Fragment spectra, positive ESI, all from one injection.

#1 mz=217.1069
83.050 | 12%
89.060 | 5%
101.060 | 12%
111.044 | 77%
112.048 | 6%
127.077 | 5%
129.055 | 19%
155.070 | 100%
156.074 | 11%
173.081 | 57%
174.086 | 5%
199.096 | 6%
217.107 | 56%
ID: Composition C10H17O5+; not identified further. Retention 3 s.
Assigned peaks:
  217.107 = precursor
  199.096 = C10H15O4+ loss of H2O
  173.081 = C8H13O4+ loss of C2H4O
  155.070 = C8H11O3+ loss of C2H6O2
  129.055 = C6H9O3+ loss of C4H8O2
  127.077 = C7H11O2+ loss of C3H6O3
  111.044 = C6H7O2+
  101.060 = C5H9O2+
  89.060 = C4H9O2+
  83.050 = C5H7O+

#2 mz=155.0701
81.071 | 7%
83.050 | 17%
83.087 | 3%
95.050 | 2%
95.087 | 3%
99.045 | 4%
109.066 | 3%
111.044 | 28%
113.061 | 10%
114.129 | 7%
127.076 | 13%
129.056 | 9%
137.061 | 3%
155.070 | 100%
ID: Composition C8H11O3+; not identified further. May be an in-source fragment. Retention 7 s.
Assigned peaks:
  155.070 = precursor
  137.061 = C8H9O2+ loss of H2O
  129.056 = C6H9O3+ loss of C2H2
  127.076 = C7H11O2+ loss of CO
  113.061 = C6H9O2+ loss of C2H2O
  111.044 = C6H7O2+ loss of C2H4O
  109.066 = C7H9O+ loss of CH2O2
  99.045 = C5H7O2+ loss of C3H4O
  95.050 = C6H7O+ loss of C2H4O2
  83.087 = C6H11+ loss of C2O3
  83.050 = C5H7O+ loss of C3H4O2
  81.071 = C6H9+ loss of C2H2O3

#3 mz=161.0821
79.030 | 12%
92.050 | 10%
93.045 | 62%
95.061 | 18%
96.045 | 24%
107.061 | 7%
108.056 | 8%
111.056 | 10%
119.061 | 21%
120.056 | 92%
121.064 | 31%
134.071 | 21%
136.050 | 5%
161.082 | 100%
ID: Composition C8H9N4+; not identified further. Retention 8 s.
Assigned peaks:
  161.082 = precursor
  134.071 = C7H8N3+ loss of HCN
  120.056 = C6H6N3+ loss of C2H3N
  119.061 = C7H7N2+ loss of CH2N2
  108.056 = C5H6N3+ loss of C3H3N
  107.061 = C6H7N2+ loss of C2H2N2
  95.061 = C5H7N2+ loss of C3H2N2
  93.045 = C5H5N2+ loss of C3H4N2
  92.050 = C6H6N+ loss of C2H3N3
  79.030 = C4H3N2+ loss of C4H6N2

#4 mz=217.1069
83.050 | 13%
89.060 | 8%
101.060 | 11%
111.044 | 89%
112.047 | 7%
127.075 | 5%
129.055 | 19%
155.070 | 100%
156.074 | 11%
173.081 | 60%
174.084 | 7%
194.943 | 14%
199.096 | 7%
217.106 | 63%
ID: Composition C10H17O5+; not identified further. Retention 14 s.
Assigned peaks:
  217.106 = precursor
  199.096 = C10H15O4+ loss of H2O
  173.081 = C8H13O4+ loss of C2H4O
  155.070 = C8H11O3+ loss of C2H6O2
  129.055 = C6H9O3+ loss of C4H8O2
  127.075 = C7H11O2+ loss of C3H6O3
  111.044 = C6H7O2+
  101.060 = C5H9O2+
  89.060 = C4H9O2+
  83.050 = C5H7O+

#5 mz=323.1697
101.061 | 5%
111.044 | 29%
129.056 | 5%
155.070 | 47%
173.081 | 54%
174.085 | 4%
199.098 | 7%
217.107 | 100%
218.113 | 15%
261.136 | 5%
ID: Composition C14H27O8+; not identified further. Retention 15 s.
Assigned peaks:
  261.136 = C12H21O6+ loss of C2H6O2
  217.107 = C10H17O5+
  173.081 = C8H13O4+
  155.070 = C8H11O3+
  129.056 = C6H9O3+
  111.044 = C6H7O2+
  101.061 = C5H9O2+

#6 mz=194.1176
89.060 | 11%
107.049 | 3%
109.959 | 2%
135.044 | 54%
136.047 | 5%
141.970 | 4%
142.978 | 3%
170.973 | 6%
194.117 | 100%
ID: Composition C11H16NO2+; not identified further. Retention 16 s.
Assigned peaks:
  194.117 = precursor
  135.044 = C8H7O2+ loss of C3H9N
  107.049 = C7H7O+ loss of C4H9NO

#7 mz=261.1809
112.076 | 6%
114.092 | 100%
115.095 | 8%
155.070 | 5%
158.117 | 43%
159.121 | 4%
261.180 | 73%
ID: Likely formula C12H24N2O4 ([M+H]+, ion C12H25N2O4+). Retention 17 s.
Possible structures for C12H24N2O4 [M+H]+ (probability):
  [O-][N+]1(CCOCCN2CCOCC2)CCOCC1 (in silico) (0.12)
  other (0.88)
Assigned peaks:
  261.180 = precursor
  158.117 = C8H16NO2+
  114.092 = C6H12NO+
  112.076 = C6H10NO+

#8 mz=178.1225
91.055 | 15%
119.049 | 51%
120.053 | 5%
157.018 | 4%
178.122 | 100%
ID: Composition C11H16NO+; not identified further. Retention 20 s.
Assigned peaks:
  178.122 = precursor
  119.049 = C8H7O+ loss of C3H9N
  91.055 = C7H7+ loss of C4H9NO

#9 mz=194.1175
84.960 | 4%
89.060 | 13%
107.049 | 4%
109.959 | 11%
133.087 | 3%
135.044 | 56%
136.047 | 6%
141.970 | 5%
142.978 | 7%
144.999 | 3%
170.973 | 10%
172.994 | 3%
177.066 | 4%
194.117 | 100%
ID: Composition C11H16NO2+; not identified further. Retention 21 s.
Assigned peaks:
  194.117 = precursor
  135.044 = C8H7O2+ loss of C3H9N
  107.049 = C7H7O+ loss of C4H9NO

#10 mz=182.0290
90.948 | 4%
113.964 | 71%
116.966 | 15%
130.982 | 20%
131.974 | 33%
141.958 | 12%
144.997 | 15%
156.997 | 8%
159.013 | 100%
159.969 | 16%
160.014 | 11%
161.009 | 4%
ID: No annotation. Retention 23 s.

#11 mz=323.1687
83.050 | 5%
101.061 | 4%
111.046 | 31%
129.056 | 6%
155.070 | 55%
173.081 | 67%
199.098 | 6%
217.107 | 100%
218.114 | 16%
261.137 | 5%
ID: Composition C14H27O8+; not identified further. Retention 24 s.
Assigned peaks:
  261.137 = C12H21O6+ loss of C2H6O2
  217.107 = C10H17O5+
  173.081 = C8H13O4+
  155.070 = C8H11O3+
  129.056 = C6H9O3+
  111.046 = C6H7O2+
  101.061 = C5H9O2+
  83.050 = C5H7O+

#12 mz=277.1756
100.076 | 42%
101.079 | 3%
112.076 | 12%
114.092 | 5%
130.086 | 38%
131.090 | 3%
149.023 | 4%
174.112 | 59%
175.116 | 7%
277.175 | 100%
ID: Likely formula C12H24N2O5 ([M+H]+, ion C12H25N2O5+). Retention 25 s.
Possible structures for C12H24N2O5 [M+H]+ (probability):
  [O-][N+]1(CCOCC[N+]2([O-])CCOCC2)CCOCC1 (in silico) (0.15)
  4-[2-(2-morpholin-4-yloxyethoxy)ethoxy]morpholine, C(CON1CCOCC1)OCCON1CCOCC1 (0.04)
  other (0.81)
Assigned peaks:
  277.175 = precursor
  174.112 = C8H16NO3+
  149.023 = C8H5O3+
  130.086 = C6H12NO2+
  114.092 = C6H12NO+
  112.076 = C6H10NO+
  100.076 = C5H10NO+

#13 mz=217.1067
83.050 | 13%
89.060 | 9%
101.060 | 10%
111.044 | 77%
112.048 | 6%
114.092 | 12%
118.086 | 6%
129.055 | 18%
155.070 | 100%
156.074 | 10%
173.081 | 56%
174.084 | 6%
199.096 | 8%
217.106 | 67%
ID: Composition C10H17O5+; not identified further. Retention 26 s.
Assigned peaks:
  217.106 = precursor
  199.096 = C10H15O4+ loss of H2O
  173.081 = C8H13O4+ loss of C2H4O
  155.070 = C8H11O3+ loss of C2H6O2
  129.055 = C6H9O3+ loss of C4H8O2
  111.044 = C6H7O2+
  101.060 = C5H9O2+
  89.060 = C4H9O2+
  83.050 = C5H7O+

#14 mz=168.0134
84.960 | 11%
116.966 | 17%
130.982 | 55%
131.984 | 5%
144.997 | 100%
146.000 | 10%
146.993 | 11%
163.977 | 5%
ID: Unassigned. Retention 26 s.

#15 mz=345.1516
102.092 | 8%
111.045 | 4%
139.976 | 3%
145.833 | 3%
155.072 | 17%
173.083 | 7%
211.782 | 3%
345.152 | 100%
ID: Likely formula C14H26O8 ([M+Na]+, ion C14H26NaO8+). Another ion of the same compound would help confirm this. Retention 29 s.
Assigned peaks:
  345.152 = precursor
  173.083 = C8H13O4+
  155.072 = C8H11O3+
  111.045 = C6H7O2+

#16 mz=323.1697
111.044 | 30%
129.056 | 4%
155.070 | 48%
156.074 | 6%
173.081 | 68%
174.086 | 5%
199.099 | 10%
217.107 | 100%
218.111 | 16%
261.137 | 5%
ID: Composition C14H27O8+; not identified further. Likely class: Fatty Acyls. Retention 30 s.
Assigned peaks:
  261.137 = C12H21O6+ loss of C2H6O2
  217.107 = C10H17O5+
  173.081 = C8H13O4+
  155.070 = C8H11O3+
  129.056 = C6H9O3+
  111.044 = C6H7O2+

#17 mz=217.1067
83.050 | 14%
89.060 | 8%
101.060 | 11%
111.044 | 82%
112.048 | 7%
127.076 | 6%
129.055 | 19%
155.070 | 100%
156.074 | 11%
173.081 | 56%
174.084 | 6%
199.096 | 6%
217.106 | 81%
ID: Composition C10H17O5+; not identified further. Retention 31 s.
Assigned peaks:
  217.106 = precursor
  199.096 = C10H15O4+ loss of H2O
  173.081 = C8H13O4+ loss of C2H4O
  155.070 = C8H11O3+ loss of C2H6O2
  129.055 = C6H9O3+ loss of C4H8O2
  127.076 = C7H11O2+ loss of C3H6O3
  111.044 = C6H7O2+
  101.060 = C5H9O2+
  89.060 = C4H9O2+
  83.050 = C5H7O+

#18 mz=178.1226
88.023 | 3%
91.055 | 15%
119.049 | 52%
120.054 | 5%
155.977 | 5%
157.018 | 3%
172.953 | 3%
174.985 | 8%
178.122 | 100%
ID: Composition C11H16NO+; not identified further. Retention 34 s.
Assigned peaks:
  178.122 = precursor
  119.049 = C8H7O+ loss of C3H9N
  91.055 = C7H7+ loss of C4H9NO

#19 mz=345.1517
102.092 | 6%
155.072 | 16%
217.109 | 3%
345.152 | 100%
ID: Likely formula C14H26O8 ([M+Na]+, ion C14H26NaO8+). Another ion of the same compound would help confirm this. Retention 35 s.
Assigned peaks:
  345.152 = precursor
  217.109 = C10H17O5+
  155.072 = C8H11O3+

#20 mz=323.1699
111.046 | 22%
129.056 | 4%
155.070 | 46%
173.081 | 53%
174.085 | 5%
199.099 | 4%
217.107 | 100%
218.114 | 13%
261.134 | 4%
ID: Composition C14H27O8+; not identified further. Likely class: Fatty Acyls. Retention 35 s.
Assigned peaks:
  261.134 = C12H21O6+ loss of C2H6O2
  217.107 = C10H17O5+
  173.081 = C8H13O4+
  155.070 = C8H11O3+
  129.056 = C6H9O3+
  111.046 = C6H7O2+

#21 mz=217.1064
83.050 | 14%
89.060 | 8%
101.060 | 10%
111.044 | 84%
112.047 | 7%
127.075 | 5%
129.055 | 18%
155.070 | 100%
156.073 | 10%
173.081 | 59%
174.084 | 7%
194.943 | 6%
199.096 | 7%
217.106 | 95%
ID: Composition C10H17O5+; not identified further. Retention 37 s.
Assigned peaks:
  217.106 = precursor
  199.096 = C10H15O4+ loss of H2O
  173.081 = C8H13O4+ loss of C2H4O
  155.070 = C8H11O3+ loss of C2H6O2
  129.055 = C6H9O3+ loss of C4H8O2
  127.075 = C7H11O2+ loss of C3H6O3
  111.044 = C6H7O2+
  101.060 = C5H9O2+
  89.060 = C4H9O2+
  83.050 = C5H7O+

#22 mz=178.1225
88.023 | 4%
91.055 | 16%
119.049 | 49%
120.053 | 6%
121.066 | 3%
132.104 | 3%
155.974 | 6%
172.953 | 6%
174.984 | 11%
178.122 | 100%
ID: Composition C11H16NO+; not identified further. Retention 40 s.
Assigned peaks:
  178.122 = precursor
  121.066 = C8H9O+ loss of C3H7N
  119.049 = C8H7O+ loss of C3H9N
  91.055 = C7H7+ loss of C4H9NO

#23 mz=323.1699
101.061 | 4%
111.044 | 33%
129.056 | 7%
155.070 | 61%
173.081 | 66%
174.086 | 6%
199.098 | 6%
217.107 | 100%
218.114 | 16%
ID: Composition C14H27O8+; not identified further. Retention 41 s.
Assigned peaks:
  217.107 = C10H17O5+
  173.081 = C8H13O4+
  155.070 = C8H11O3+
  129.056 = C6H9O3+
  111.044 = C6H7O2+
  101.061 = C5H9O2+

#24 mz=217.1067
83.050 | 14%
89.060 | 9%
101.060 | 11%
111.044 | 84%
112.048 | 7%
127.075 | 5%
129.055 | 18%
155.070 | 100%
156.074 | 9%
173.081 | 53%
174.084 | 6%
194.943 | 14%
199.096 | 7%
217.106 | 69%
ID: Composition C10H17O5+; not identified further. Retention 42 s.
Assigned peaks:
  217.106 = precursor
  199.096 = C10H15O4+ loss of H2O
  173.081 = C8H13O4+ loss of C2H4O
  155.070 = C8H11O3+ loss of C2H6O2
  129.055 = C6H9O3+ loss of C4H8O2
  127.075 = C7H11O2+ loss of C3H6O3
  111.044 = C6H7O2+
  101.060 = C5H9O2+
  89.060 = C4H9O2+
  83.050 = C5H7O+

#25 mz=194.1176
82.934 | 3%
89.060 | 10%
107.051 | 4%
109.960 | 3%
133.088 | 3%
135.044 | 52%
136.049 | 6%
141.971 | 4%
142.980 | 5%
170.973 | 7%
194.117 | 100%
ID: Composition C11H16NO2+; not identified further. Retention 44 s.
Assigned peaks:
  194.117 = precursor
  135.044 = C8H7O2+ loss of C3H9N
  107.051 = C7H7O+ loss of C4H9NO

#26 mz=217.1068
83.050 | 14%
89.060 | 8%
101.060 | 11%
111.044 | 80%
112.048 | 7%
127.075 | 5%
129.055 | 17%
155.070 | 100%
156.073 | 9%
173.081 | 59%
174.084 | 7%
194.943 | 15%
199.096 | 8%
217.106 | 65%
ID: Composition C10H17O5+; not identified further. Retention 47 s.
Assigned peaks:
  217.106 = precursor
  199.096 = C10H15O4+ loss of H2O
  173.081 = C8H13O4+ loss of C2H4O
  155.070 = C8H11O3+ loss of C2H6O2
  129.055 = C6H9O3+ loss of C4H8O2
  127.075 = C7H11O2+ loss of C3H6O3
  111.044 = C6H7O2+
  101.060 = C5H9O2+
  89.060 = C4H9O2+
  83.050 = C5H7O+

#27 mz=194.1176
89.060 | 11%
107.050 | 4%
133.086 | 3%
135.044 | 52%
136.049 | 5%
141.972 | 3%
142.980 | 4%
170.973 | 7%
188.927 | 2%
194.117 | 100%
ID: Composition C11H16NO2+; not identified further. Retention 49 s.
Assigned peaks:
  194.117 = precursor
  135.044 = C8H7O2+ loss of C3H9N
  107.050 = C7H7O+ loss of C4H9NO

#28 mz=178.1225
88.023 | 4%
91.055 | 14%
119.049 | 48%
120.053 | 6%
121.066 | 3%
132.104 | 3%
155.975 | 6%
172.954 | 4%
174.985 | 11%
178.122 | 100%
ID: Composition C11H16NO+; not identified further. Retention 51 s.
Assigned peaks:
  178.122 = precursor
  121.066 = C8H9O+ loss of C3H7N
  119.049 = C8H7O+ loss of C3H9N
  91.055 = C7H7+ loss of C4H9NO

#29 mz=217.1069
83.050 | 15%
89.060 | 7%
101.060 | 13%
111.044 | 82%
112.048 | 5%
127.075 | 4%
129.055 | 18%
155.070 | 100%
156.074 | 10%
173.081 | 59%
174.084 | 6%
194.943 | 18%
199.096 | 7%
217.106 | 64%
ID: Composition C10H17O5+; not identified further. Retention 53 s.
Assigned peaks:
  217.106 = precursor
  199.096 = C10H15O4+ loss of H2O
  173.081 = C8H13O4+ loss of C2H4O
  155.070 = C8H11O3+ loss of C2H6O2
  129.055 = C6H9O3+ loss of C4H8O2
  127.075 = C7H11O2+ loss of C3H6O3
  111.044 = C6H7O2+
  101.060 = C5H9O2+
  89.060 = C4H9O2+
  83.050 = C5H7O+

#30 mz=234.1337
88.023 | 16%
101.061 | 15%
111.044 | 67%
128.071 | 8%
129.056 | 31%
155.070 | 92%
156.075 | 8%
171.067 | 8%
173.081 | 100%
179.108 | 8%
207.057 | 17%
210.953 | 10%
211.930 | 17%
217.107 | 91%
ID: Composition C10H20NO5+; not identified further. Retention 54 s.
Assigned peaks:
  217.107 = C10H17O5+ loss of NH3
  173.081 = C8H13O4+ loss of C2H7NO
  171.067 = C8H11O4+ loss of C2H9NO
  155.070 = C8H11O3+ loss of C2H9NO2
  129.056 = C6H9O3+
  111.044 = C6H7O2+
  101.061 = C5H9O2+

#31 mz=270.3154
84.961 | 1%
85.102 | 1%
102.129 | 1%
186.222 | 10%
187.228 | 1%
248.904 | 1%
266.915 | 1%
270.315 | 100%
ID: Composition C18H40N+; not identified further. Retention 54 s.
Assigned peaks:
  270.315 = precursor
  186.222 = C12H28N+ loss of C6H12
  102.129 = C6H16N+
  85.102 = C6H13+

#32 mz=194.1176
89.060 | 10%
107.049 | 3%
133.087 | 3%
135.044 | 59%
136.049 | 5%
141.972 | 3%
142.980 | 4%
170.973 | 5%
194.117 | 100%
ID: Composition C11H16NO2+; not identified further. Retention 54 s.
Assigned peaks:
  194.117 = precursor
  135.044 = C8H7O2+ loss of C3H9N
  107.049 = C7H7O+ loss of C4H9NO

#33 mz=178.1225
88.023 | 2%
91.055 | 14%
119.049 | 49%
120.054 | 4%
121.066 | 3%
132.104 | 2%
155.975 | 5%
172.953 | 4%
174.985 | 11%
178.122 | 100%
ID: Composition C11H16NO+; not identified further. Retention 57 s.
Assigned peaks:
  178.122 = precursor
  121.066 = C8H9O+ loss of C3H7N
  119.049 = C8H7O+ loss of C3H9N
  91.055 = C7H7+ loss of C4H9NO

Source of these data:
Organism or sample type: Homo sapiens
Instrument: Q Exactive
Preparation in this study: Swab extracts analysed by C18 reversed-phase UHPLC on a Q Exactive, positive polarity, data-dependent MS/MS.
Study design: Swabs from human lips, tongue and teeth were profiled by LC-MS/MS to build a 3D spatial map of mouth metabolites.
Material: mouth swab
Method: C18 RP-UHPLC, Q Exactive, positive mode
Study: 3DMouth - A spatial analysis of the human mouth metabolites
Keywords: Human, Swab, Mouth, Teeth
